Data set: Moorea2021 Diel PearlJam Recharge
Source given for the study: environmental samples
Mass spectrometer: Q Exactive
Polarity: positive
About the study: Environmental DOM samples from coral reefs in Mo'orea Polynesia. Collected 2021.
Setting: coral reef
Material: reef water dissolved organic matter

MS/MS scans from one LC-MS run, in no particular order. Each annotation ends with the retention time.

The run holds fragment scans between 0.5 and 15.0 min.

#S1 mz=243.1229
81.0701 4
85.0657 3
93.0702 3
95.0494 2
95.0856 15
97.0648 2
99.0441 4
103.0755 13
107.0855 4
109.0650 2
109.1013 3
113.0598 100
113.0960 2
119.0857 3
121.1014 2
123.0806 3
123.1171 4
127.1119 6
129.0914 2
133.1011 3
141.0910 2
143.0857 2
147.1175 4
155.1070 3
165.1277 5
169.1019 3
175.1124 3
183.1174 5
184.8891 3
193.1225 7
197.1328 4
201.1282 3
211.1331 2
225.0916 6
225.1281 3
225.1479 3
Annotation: Ion formula C12H19O5+; adduct and structure open. This ion alone may not settle the call. (p = 0.96). Elutes at 508 s.

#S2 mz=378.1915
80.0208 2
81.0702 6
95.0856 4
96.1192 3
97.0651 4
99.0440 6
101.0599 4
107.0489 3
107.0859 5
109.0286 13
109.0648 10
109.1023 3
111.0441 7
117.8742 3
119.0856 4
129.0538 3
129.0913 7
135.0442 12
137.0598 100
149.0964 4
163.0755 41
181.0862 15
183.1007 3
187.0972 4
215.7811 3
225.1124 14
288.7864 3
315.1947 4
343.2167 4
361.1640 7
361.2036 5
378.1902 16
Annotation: Ion formula C20H28NO6+; adduct and structure open. Likely class: Organooxygen compounds. (p = 1.00). Elutes at 559 s.

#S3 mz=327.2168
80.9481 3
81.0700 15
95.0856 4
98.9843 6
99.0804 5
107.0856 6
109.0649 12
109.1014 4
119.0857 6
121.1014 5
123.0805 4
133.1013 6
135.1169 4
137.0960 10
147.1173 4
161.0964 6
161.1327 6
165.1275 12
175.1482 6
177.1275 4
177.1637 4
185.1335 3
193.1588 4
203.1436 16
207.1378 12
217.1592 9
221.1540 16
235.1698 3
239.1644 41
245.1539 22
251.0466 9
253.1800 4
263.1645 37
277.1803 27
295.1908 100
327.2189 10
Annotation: Ion formula C18H31O5+; adduct and structure open. (p = 1.00). Elutes at 555 s.

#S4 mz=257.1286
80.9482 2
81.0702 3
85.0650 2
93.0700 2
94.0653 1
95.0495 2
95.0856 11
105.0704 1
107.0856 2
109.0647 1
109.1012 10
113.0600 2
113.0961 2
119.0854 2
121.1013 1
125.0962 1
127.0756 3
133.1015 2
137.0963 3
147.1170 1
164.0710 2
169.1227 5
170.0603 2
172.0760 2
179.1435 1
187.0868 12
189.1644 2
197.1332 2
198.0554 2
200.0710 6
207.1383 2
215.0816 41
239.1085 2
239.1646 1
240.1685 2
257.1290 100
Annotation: Ion formula C15H17N2O2+; adduct and structure open. (p = 1.00). Elutes at 541 s.

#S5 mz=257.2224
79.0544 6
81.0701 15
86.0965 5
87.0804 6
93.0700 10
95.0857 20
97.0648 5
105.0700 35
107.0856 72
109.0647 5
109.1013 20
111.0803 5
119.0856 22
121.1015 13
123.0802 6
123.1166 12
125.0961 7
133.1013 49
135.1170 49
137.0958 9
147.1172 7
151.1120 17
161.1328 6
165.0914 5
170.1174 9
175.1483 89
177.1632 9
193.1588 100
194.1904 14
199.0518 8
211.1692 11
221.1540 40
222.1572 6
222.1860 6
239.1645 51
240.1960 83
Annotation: Ion formula C14H29N2O2+; adduct and structure open. (p = 0.92). Elutes at 420 s.

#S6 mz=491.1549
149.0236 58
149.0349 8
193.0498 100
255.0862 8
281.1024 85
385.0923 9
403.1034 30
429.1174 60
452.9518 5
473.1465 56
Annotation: Ion formula C24H27O11+; adduct and structure open. Likely class: Carboxylic acids and derivatives. (p = 0.99). Elutes at 455 s.

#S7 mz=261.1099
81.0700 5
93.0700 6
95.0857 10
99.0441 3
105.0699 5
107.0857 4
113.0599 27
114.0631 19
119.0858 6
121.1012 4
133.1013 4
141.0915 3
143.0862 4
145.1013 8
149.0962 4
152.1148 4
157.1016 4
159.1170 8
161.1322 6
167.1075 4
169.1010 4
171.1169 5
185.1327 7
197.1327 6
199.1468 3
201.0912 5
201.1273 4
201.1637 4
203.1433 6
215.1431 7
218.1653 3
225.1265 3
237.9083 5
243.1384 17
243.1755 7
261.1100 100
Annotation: C13H18NaO4+; most likely C13H18O4 as [M+Na]+. No structure assigned. Likely class: Benzene and substituted derivatives. This ion alone may not settle the call. (p = 0.92). Elutes at 496 s.
